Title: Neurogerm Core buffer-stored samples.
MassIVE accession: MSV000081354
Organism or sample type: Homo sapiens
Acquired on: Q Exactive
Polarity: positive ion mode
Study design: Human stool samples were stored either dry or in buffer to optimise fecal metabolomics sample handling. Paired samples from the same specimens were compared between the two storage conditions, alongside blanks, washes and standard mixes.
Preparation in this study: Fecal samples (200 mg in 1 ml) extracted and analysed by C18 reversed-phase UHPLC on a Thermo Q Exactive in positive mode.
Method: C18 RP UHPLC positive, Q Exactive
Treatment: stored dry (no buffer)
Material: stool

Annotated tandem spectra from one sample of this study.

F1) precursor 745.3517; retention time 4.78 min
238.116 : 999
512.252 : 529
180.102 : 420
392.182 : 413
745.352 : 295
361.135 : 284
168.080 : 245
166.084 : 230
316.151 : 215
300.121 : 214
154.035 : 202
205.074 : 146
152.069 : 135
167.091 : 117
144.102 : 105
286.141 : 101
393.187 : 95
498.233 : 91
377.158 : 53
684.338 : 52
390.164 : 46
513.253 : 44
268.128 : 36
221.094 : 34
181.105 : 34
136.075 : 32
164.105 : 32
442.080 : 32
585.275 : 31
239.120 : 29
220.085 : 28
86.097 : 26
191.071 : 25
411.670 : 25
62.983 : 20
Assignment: No annotation.

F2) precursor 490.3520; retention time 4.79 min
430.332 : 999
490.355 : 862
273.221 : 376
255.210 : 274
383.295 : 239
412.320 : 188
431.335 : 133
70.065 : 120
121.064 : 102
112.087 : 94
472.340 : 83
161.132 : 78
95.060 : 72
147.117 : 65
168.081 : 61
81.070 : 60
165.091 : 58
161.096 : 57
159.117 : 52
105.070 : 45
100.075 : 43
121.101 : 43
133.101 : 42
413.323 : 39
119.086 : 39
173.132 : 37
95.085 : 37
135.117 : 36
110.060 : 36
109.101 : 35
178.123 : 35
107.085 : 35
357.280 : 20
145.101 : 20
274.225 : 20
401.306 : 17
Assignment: Composition C29H48NO5+; not identified further. (p = 1.00).
Annotated peaks: 490.355 = C29H48NO5+ (precursor) | 472.340 = C29H46NO4+ (loss of H2O) | 430.332 = C27H44NO3+ (loss of C2H4O2) | 412.320 = C27H42NO2+ (loss of C2H6O3) | 383.295 = C26H39O2+ | 273.221 = C19H29O+ | 255.210 = C19H27+ | 168.081 = C12H10N+ | 165.091 = C10H13O2+ | 161.132 = C12H17+ | 161.096 = C11H13O+ | 159.117 = C12H15+ | 147.117 = C11H15+ | 133.101 = C10H13+ | 121.101 = C9H13+ | 121.064 = C8H9O+ | 105.070 = C8H9+ | 100.075 = C5H10NO+ | 81.070 = C6H9+ | 70.065 = C4H8N+

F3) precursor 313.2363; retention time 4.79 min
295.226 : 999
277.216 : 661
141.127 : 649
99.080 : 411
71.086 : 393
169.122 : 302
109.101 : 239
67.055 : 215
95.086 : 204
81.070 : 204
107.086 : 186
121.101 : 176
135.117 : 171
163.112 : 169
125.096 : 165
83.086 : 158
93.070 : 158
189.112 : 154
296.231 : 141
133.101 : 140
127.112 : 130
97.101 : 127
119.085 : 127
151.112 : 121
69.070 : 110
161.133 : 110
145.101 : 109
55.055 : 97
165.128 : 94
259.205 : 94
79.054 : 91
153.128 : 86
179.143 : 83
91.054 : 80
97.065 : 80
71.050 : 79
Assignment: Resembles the [M+H]+ spectrum of FA 18:2;O (m/z 297.2424); the precursor differs by +O. Likely C18H32O4, observed as [M+H]+. The formula is firmer than the structure.
Annotated peaks: 295.226 = C18H31O3+ (loss of H2O) | 277.216 = C18H29O2+ (loss of 2 H2O) | 259.205 = C18H27O+ (loss of 3 H2O) | 179.143 = C12H19O+ | 169.122 = C10H17O2+ | 165.128 = C11H17O+ | 163.112 = C11H15O+ | 161.133 = C12H17+ | 153.128 = C10H17O+ | 151.112 = C10H15O+ | 145.101 = C11H13+ | 135.117 = C10H15+ | 133.101 = C10H13+ | 127.112 = C8H15O+ | 125.096 = C8H13O+ | 121.101 = C9H13+ | 119.085 = C9H11+ | 109.101 = C8H13+ | 107.086 = C8H11+ | 99.080 = C6H11O+ | 97.101 = C7H13+ | 97.065 = C6H9O+ | 95.086 = C7H11+ | 93.070 = C7H9+ | 91.054 = C7H7+ | 83.086 = C6H11+ | 81.070 = C6H9+ | 79.054 = C6H7+ | 71.086 = C5H11+ | 71.050 = C4H7O+ | 69.070 = C5H9+ | 67.055 = C5H7+ | 55.055 = C4H7+

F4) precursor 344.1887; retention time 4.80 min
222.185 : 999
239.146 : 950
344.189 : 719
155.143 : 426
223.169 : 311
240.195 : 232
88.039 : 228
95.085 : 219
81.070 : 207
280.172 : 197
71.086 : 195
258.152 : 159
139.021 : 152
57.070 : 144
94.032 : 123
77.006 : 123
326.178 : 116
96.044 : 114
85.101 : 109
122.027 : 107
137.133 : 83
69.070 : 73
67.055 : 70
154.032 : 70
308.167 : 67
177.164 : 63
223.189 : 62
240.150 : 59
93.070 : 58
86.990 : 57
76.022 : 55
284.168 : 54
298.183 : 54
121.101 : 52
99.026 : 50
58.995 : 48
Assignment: Ion C17H30NO4S+, likely [M+H]+ of C17H29NO4S; structure open. (p = 0.78).
Annotated peaks: 344.189 = C17H30NO4S+ (precursor) | 326.178 = C17H28NO3S+ (loss of H2O) | 308.167 = C17H26NO2S+ (loss of 2 H2O) | 298.183 = C16H28NO2S+ (loss of CH2O2) | 284.168 = C15H26NO2S+ (loss of C2H4O2) | 280.172 = C16H26NOS+ (loss of CH2O2 + H2O) | 258.152 = C13H24NO2S+ (loss of C4H6O2) | 240.195 = C14H26NO2+ | 239.146 = C14H23OS+ | 223.169 = C14H23O2+ | 222.185 = C14H24NO+ | 177.164 = C13H21+ | 155.143 = C10H19O+ | 154.032 = C7H8NOS+ | 139.021 = C7H7OS+ | 137.133 = C10H17+ | 122.027 = C3H8NO2S+ | 121.101 = C9H13+ | 99.026 = C5H7S+ | 96.044 = C5H6NO+ | 95.085 = C7H11+ | 94.032 = C2H8NOS+ | 93.070 = C7H9+ | 88.039 = C3H6NO2+ | 86.990 = C3H3OS+ | 85.101 = C6H13+ | 81.070 = C6H9+ | 77.006 = C2H5OS+ | 76.022 = C2H6NS+ | 71.086 = C5H11+ | 69.070 = C5H9+ | 67.055 = C5H7+ | 58.995 = C2H3S+ | 57.070 = C4H9+

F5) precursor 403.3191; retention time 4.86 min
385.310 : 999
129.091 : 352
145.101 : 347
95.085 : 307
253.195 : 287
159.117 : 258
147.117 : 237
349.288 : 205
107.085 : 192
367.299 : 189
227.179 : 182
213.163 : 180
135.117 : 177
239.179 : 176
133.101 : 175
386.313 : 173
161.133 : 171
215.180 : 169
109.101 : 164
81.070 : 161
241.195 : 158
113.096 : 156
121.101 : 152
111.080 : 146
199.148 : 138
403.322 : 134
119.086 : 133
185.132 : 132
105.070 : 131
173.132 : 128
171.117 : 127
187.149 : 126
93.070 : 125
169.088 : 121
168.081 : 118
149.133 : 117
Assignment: Composition C26H43O3+; not identified further. Class: Steroids and steroid derivatives. (p = 1.00).
Annotated peaks: 403.322 = C26H43O3+ (precursor) | 385.310 = C26H41O2+ (loss of H2O) | 367.299 = C26H39O+ (loss of 2 H2O) | 349.288 = C26H37+ (loss of 3 H2O) | 241.195 = C18H25+ | 227.179 = C17H23+ | 215.180 = C16H23+ | 213.163 = C16H21+ | 199.148 = C15H19+ | 187.149 = C14H19+ | 185.132 = C14H17+ | 173.132 = C13H17+ | 171.117 = C13H15+ | 161.133 = C12H17+ | 159.117 = C12H15+ | 149.133 = C11H17+ | 147.117 = C11H15+ | 145.101 = C11H13+ | 135.117 = C10H15+ | 133.101 = C10H13+ | 129.091 = C7H13O2+ | 121.101 = C9H13+ | 119.086 = C9H11+ | 113.096 = C7H13O+ | 111.080 = C7H11O+ | 109.101 = C8H13+ | 107.085 = C8H11+ | 105.070 = C8H9+ | 95.085 = C7H11+ | 93.070 = C7H9+ | 81.070 = C6H9+

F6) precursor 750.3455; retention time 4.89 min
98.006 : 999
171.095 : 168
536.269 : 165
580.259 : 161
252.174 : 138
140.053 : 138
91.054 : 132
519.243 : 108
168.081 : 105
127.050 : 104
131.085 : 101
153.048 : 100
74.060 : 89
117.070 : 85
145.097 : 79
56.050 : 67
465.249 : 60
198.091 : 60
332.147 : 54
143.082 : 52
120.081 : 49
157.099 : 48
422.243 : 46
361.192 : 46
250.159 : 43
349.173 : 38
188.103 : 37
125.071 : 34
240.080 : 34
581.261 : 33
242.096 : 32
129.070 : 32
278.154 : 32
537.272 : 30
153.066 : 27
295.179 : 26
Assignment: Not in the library, but it fragments like Cobicistat (CC(C)c1nc(CN(C)C(=O)NC(CCN2CCOCC2)C(=O)NC(CCC(Cc2ccccc2)NC(=O)OCc2cncs2)Cc2ccccc2)cs1) offset by -26.0157 = -C2H2. Likely C38H51N7O5S2, observed as [M+H]+. The formula is firmer than the structure.
Annotated peaks: 580.259 = C30H38N5O5S+ | 188.103 = C7H14N3O3+ | 171.095 = C8H15N2S+ | 143.082 = C6H11N2O2+ | 140.053 = C7H10NS+ | 131.085 = C10H11+ | 129.070 = C10H9+ | 127.050 = C5H7N2O2+ | 120.081 = C8H10N+ | 117.070 = C9H9+ | 98.006 = C4H4NS+ | 91.054 = C7H7+ | 74.060 = C3H8NO+ | 56.050 = C3H6N+

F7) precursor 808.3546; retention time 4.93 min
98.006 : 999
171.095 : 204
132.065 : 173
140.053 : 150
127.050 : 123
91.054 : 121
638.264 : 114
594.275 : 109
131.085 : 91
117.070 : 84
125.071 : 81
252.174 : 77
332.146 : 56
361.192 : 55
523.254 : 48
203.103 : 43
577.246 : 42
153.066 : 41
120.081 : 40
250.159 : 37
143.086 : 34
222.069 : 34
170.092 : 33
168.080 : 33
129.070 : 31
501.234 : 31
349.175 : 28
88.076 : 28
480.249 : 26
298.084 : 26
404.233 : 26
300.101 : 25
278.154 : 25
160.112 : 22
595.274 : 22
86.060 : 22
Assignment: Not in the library, but it fragments like Cobicistat (CC(C)c1nc(CN(C)C(=O)NC(CCN2CCOCC2)C(=O)NC(CCC(Cc2ccccc2)NC(=O)OCc2cncs2)Cc2ccccc2)cs1) offset by +31.9898 = +O2. Ion C40H54N7O7S2+, neutral C40H53N7O7S2. The scaffold is a hypothesis.
Annotated peaks: 638.264 = C32H40N5O7S+ | 361.192 = C23H25N2O2+ | 171.095 = C8H15N2S+ | 160.112 = C11H14N+ | 143.086 = C11H11+ | 140.053 = C7H10NS+ | 132.065 = C5H10NO3+ | 131.085 = C10H11+ | 129.070 = C10H9+ | 127.050 = C5H7N2O2+ | 120.081 = C8H10N+ | 117.070 = C9H9+ | 98.006 = C4H4NS+ | 91.054 = C7H7+ | 88.076 = C4H10NO+

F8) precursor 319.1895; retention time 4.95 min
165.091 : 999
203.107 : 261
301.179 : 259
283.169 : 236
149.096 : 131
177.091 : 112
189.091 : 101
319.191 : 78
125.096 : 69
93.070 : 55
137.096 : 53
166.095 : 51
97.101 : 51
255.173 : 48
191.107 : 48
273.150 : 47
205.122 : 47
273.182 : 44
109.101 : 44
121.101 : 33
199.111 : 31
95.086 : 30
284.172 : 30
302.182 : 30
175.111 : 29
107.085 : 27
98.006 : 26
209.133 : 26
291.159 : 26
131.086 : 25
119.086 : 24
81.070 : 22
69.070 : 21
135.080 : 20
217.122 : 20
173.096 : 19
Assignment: Composition C19H27O4+; not identified further. (p = 1.00).
Annotated peaks: 319.191 = C19H27O4+ (precursor) | 301.179 = C19H25O3+ (loss of H2O) | 283.169 = C19H23O2+ (loss of 2 H2O) | 273.150 = C17H21O3+ (loss of C2H6O) | 255.173 = C18H23O+ (loss of CH2O2 + H2O) | 205.122 = C13H17O2+ | 203.107 = C13H15O2+ | 191.107 = C12H15O2+ | 189.091 = C12H13O2+ | 177.091 = C11H13O2+ | 165.091 = C10H13O2+ | 149.096 = C10H13O+ | 137.096 = C9H13O+ | 125.096 = C8H13O+ | 109.101 = C8H13+ | 97.101 = C7H13+ | 93.070 = C7H9+

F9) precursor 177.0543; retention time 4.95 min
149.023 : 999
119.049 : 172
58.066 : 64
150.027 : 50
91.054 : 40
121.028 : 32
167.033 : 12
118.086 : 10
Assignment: Composition C10H9O3+; not identified further. (p = 0.96).
Annotated peaks: 149.023 = C8H5O3+ (loss of C2H4) | 119.049 = C8H7O+ (loss of C2H2O2)

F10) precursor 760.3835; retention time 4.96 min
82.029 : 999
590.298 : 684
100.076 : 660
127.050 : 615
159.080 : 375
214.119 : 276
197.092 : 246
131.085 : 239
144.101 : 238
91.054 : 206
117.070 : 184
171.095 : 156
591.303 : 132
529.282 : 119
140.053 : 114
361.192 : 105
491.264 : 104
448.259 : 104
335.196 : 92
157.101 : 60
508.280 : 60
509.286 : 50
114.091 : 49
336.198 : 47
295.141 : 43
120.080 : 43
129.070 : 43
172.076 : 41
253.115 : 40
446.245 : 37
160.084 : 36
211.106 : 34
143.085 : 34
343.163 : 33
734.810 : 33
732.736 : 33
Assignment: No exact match. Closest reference: Cobicistat, CC(C)c1nc(CN(C)C(=O)NC(CCN2CCOCC2)C(=O)NC(CCC(Cc2ccccc2)NC(=O)OCc2cncs2)Cc2ccccc2)cs1 ([M+H]+ 776.3622), shifted by -15.9772 (+O -S). Likely C40H53N7O6S, observed as [M+H]+. The scaffold is a hypothesis.
Annotated peaks: 295.141 = C13H19N4O4+ | 214.119 = C9H16N3O3+ | 197.092 = C9H13N2O3+ | 172.076 = C11H10NO+ | 171.095 = C8H15N2S+ | 157.101 = C12H13+ | 143.085 = C11H11+ | 140.053 = C7H10NS+ | 131.085 = C10H11+ | 129.070 = C10H9+ | 127.050 = C5H7N2O2+ | 120.080 = C8H10N+ | 117.070 = C9H9+ | 114.091 = C6H12NO+ | 100.076 = C5H10NO+ | 91.054 = C7H7+ | 82.029 = C4H4NO+

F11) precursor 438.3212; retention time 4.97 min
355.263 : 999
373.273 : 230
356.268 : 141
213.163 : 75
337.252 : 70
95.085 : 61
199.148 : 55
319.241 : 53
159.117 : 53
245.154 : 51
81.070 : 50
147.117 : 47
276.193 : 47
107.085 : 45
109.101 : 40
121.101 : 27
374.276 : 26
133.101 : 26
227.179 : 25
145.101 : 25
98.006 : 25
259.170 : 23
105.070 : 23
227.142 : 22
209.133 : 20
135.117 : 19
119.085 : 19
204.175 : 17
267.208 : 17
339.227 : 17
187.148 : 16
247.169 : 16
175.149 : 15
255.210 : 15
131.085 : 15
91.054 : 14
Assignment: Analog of Cygnocholic acid (CC(CCC(=O)O)C1CC(O)C2C3C(O)CC4CC(O)CCC4(C)C3CCC12C); mass difference +29.0265, +CH3N. Ion C25H44NO5+, neutral C25H43NO5. The link is tentative.
Annotated peaks: 373.273 = C24H37O3+ (loss of CH7NO2) | 355.263 = C24H35O2+ (loss of CH9NO3) | 337.252 = C24H33O+ | 319.241 = C24H31+ | 247.169 = C16H23O2+ | 227.179 = C17H23+ | 213.163 = C16H21+ | 204.175 = C14H22N+ | 199.148 = C15H19+ | 187.148 = C14H19+ | 175.149 = C13H19+ | 159.117 = C12H15+ | 147.117 = C11H15+ | 145.101 = C11H13+ | 135.117 = C10H15+ | 133.101 = C10H13+ | 131.085 = C10H11+ | 121.101 = C9H13+ | 119.085 = C9H11+ | 109.101 = C8H13+ | 107.085 = C8H11+ | 105.070 = C8H9+ | 95.085 = C7H11+

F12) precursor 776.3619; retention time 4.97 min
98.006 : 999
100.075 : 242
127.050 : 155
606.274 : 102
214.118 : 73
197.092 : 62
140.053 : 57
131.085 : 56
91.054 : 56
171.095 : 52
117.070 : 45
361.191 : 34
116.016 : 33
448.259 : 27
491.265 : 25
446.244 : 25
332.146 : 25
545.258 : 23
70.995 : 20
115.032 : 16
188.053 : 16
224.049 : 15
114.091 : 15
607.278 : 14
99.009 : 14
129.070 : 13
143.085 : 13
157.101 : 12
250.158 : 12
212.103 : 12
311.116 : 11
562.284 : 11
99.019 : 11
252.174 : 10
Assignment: Cobicistat, C40H53N7O5S2, [M+H]+, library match (level 2). SMILES CC(C)c1nc(CN(C)C(=O)NC(CCN2CCOCC2)C(=O)NC(CCC(Cc2ccccc2)NC(=O)OCc2cncs2)Cc2ccccc2)cs1 Regioisomers cannot be ruled out by MS2.
Annotated peaks: 606.274 = C32H40N5O5S+ | 311.116 = C13H19N4O3S+ | 214.118 = C9H16N3O3+ | 212.103 = C9H14N3O3+ | 197.092 = C9H13N2O3+ | 171.095 = C8H15N2S+ | 157.101 = C12H13+ | 143.085 = C11H11+ | 140.053 = C7H10NS+ | 131.085 = C10H11+ | 129.070 = C10H9+ | 127.050 = C5H7N2O2+ | 117.070 = C9H9+ | 116.016 = C4H6NOS+ | 115.032 = C4H7N2S+ | 114.091 = C6H12NO+ | 100.075 = C5H10NO+ methylene-morpholinium | 99.019 = C3H3N2O2+ | 98.006 = C4H4NS+ | 91.054 = C7H7+ benzyl/tropylium | 70.995 = C3H3S+

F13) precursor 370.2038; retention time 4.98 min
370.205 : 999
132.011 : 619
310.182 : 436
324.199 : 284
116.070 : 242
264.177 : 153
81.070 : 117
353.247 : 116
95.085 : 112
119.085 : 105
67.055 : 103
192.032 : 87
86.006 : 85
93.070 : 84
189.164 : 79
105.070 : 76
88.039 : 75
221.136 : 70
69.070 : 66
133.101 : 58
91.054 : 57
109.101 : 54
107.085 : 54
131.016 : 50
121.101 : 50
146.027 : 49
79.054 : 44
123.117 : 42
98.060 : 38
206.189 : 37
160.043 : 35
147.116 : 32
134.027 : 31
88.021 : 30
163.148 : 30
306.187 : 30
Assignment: Ion C19H32NO4S+, likely [M+H]+ of C19H31NO4S; structure open. (p = 0.88).
Annotated peaks: 370.205 = C19H32NO4S+ (precursor) | 324.199 = C18H30NO2S+ (loss of CH2O2) | 310.182 = C17H28NO2S+ (loss of C2H4O2) | 306.187 = C18H28NOS+ (loss of CH2O2 + H2O) | 264.177 = C16H26NS+ | 192.032 = C6H10NO4S+ | 189.164 = C14H21+ | 163.148 = C12H19+ | 160.043 = C6H10NO2S+ | 147.116 = C11H15+ | 146.027 = C5H8NO2S+ | 134.027 = C4H8NO2S+ | 133.101 = C10H13+ | 132.011 = C4H6NO2S+ | 131.016 = C5H7O2S+ | 123.117 = C9H15+ | 121.101 = C9H13+ | 119.085 = C9H11+ | 116.070 = C5H10NO2+ | 109.101 = C8H13+ | 107.085 = C8H11+ | 105.070 = C8H9+ | 98.060 = C5H8NO+ | 95.085 = C7H11+ | 93.070 = C7H9+ | 91.054 = C7H7+ | 88.039 = C3H6NO2+ | 88.021 = C3H6NS+ | 86.006 = C3H4NS+ | 81.070 = C6H9+ | 79.054 = C6H7+ | 69.070 = C5H9+ | 67.055 = C5H7+

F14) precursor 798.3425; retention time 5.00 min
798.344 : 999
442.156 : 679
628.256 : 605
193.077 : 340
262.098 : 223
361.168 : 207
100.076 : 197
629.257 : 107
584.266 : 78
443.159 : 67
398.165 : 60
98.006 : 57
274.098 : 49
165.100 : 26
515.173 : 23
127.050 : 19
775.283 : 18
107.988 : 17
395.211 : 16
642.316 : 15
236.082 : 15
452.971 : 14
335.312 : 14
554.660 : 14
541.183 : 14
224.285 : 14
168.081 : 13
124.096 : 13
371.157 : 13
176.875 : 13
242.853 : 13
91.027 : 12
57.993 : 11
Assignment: Ion formula probably C40H53N7NaO5S2+. (p = 0.61).
Candidates for C40H53N7O5S2 [M+Na]+, with the chance of each: 26% Cobicistat, CC(C)c1nc(CN(C)C(=O)NC(CCN2CCOCC2)C(=O)NC(CCC(Cc2ccccc2)NC(=O)OCc2cncs2)Cc2ccccc2)cs1 | 74% other
Annotated peaks: 798.344 = C40H53N7NaO5S2+ (precursor) | 100.076 = C5H10NO+ | 98.006 = C4H4NS+

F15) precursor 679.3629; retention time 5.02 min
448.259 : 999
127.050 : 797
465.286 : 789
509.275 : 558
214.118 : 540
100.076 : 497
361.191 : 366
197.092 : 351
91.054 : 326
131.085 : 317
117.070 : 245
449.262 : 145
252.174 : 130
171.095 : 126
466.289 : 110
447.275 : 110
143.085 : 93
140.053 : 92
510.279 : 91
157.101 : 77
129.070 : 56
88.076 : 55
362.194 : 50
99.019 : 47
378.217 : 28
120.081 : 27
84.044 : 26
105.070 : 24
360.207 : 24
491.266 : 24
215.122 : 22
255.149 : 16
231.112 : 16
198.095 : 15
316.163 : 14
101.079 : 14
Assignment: Ion C36H51N6O5S+, likely [M+H]+ of C36H50N6O5S; structure open. (p = 0.94).
Candidates for C36H50N6O5S [M+H]+, with the chance of each: 45% CC(C)c1nc(CN(C)C(=O)NC(CCN2CCOCC2)C(=O)NC(CCC(Cc2ccccc2)NC(=O)O)Cc2ccccc2)cs1 | 55% other
Annotated peaks: 509.275 = C28H37N4O5+ | 214.118 = C9H16N3O3+ | 197.092 = C9H13N2O3+ | 171.095 = C8H15N2S+ | 157.101 = C12H13+ | 143.085 = C11H11+ | 140.053 = C7H10NS+ | 131.085 = C10H11+ | 129.070 = C10H9+ | 127.050 = C5H7N2O2+ | 117.070 = C9H9+ | 100.076 = C5H10NO+ | 99.019 = C3H3N2O2+ | 91.054 = C7H7+ | 88.076 = C4H10NO+

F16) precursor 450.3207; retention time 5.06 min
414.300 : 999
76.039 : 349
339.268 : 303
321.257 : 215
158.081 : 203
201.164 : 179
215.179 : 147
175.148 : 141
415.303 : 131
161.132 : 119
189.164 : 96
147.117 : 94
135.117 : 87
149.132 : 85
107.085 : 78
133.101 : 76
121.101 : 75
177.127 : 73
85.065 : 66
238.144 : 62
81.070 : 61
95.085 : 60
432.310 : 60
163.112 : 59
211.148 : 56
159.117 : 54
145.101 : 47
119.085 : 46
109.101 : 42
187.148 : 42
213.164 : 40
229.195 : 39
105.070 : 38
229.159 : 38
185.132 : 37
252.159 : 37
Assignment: Level 2: Glycoursodeoxycholic acid | C26H43NO5 | [M+H]+ | CC(CCC(=O)NCC(=O)O)C1CCC2C3C(O)CC4CC(O)CCC4(C)C3CCC12C Stereochemistry is not determined.
Annotated peaks: 432.310 = C26H42NO4+ (loss of H2O) | 414.300 = C26H40NO3+ (loss of 2 H2O) | 339.268 = C24H35O+ | 321.257 = C24H33+ | 252.159 = C14H22NO3+ | 238.144 = C13H20NO3+ | 229.195 = C17H25+ | 229.159 = C16H21O+ | 215.179 = C16H23+ | 213.164 = C16H21+ | 211.148 = C16H19+ | 201.164 = C15H21+ | 189.164 = C14H21+ | 187.148 = C14H19+ | 185.132 = C14H17+ | 177.127 = C12H17O+ | 175.148 = C13H19+ | 163.112 = C11H15O+ | 161.132 = C12H17+ | 159.117 = C12H15+ | 158.081 = C7H12NO3+ | 149.132 = C11H17+ | 147.117 = C11H15+ | 145.101 = C11H13+ | 135.117 = C10H15+ | 133.101 = C10H13+ | 121.101 = C9H13+ | 119.085 = C9H11+ | 109.101 = C8H13+ | 107.085 = C8H11+ | 105.070 = C8H9+ | 95.085 = C7H11+ | 85.065 = C5H9O+ | 81.070 = C6H9+ | 76.039 = C2H6NO2+

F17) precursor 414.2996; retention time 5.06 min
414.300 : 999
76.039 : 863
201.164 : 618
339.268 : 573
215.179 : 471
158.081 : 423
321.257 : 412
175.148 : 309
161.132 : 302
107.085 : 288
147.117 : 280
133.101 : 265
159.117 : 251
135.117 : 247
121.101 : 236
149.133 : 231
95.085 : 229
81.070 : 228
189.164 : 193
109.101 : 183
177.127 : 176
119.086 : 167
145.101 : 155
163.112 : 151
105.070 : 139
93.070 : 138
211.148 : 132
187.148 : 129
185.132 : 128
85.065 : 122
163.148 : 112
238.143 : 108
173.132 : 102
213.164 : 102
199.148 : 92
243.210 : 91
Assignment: Composition C26H40NO3+; not identified further. (p = 1.00).
Annotated peaks: 414.300 = C26H40NO3+ (precursor) | 339.268 = C24H35O+ (loss of C2H5NO2) | 321.257 = C24H33+ (loss of C2H7NO3) | 243.210 = C18H27+ | 238.143 = C13H20NO3+ | 215.179 = C16H23+ | 213.164 = C16H21+ | 211.148 = C16H19+ | 201.164 = C15H21+ | 199.148 = C15H19+ | 189.164 = C14H21+ | 187.148 = C14H19+ | 185.132 = C14H17+ | 177.127 = C12H17O+ | 175.148 = C13H19+ | 173.132 = C13H17+ | 163.148 = C12H19+ | 163.112 = C11H15O+ | 161.132 = C12H17+ | 159.117 = C12H15+ | 158.081 = C7H12NO3+ | 149.133 = C11H17+ | 147.117 = C11H15+ | 145.101 = C11H13+ | 135.117 = C10H15+ | 133.101 = C10H13+ | 121.101 = C9H13+ | 119.086 = C9H11+ | 109.101 = C8H13+ | 107.085 = C8H11+ | 105.070 = C8H9+ | 95.085 = C7H11+ | 93.070 = C7H9+ | 85.065 = C5H9O+ | 81.070 = C6H9+ | 76.039 = C2H6NO2+

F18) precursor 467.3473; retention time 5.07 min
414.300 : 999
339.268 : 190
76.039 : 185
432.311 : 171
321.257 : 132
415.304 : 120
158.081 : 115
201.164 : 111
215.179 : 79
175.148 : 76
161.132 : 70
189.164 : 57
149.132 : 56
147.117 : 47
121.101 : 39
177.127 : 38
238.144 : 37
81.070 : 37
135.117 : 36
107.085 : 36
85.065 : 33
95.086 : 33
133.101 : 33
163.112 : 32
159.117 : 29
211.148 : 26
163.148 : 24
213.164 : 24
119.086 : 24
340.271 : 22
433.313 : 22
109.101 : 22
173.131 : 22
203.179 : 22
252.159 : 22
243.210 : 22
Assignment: Tentative: Glycoursodeoxycholic acid (C26H43NO5, [M+NH4]+), CC(CCC(=O)NCC(=O)O)C1CCC2C3C(O)CC4CC(O)CCC4(C)C3CCC12C, or a close isomer.
Annotated peaks: 432.311 = C26H42NO4+ (loss of H2O + NH3) | 414.300 = C26H40NO3+ (loss of 2 H2O + NH3) | 339.268 = C24H35O+ | 321.257 = C24H33+ | 215.179 = C16H23+ | 213.164 = C16H21+ | 211.148 = C16H19+ | 201.164 = C15H21+ | 189.164 = C14H21+ | 177.127 = C12H17O+ | 175.148 = C13H19+ | 163.112 = C11H15O+ | 161.132 = C12H17+ | 159.117 = C12H15+ | 158.081 = C7H12NO3+ | 149.132 = C11H17+ | 147.117 = C11H15+ | 133.101 = C10H13+ | 119.086 = C9H11+ | 109.101 = C8H13+ | 81.070 = C6H9+ | 76.039 = C2H6NO2+
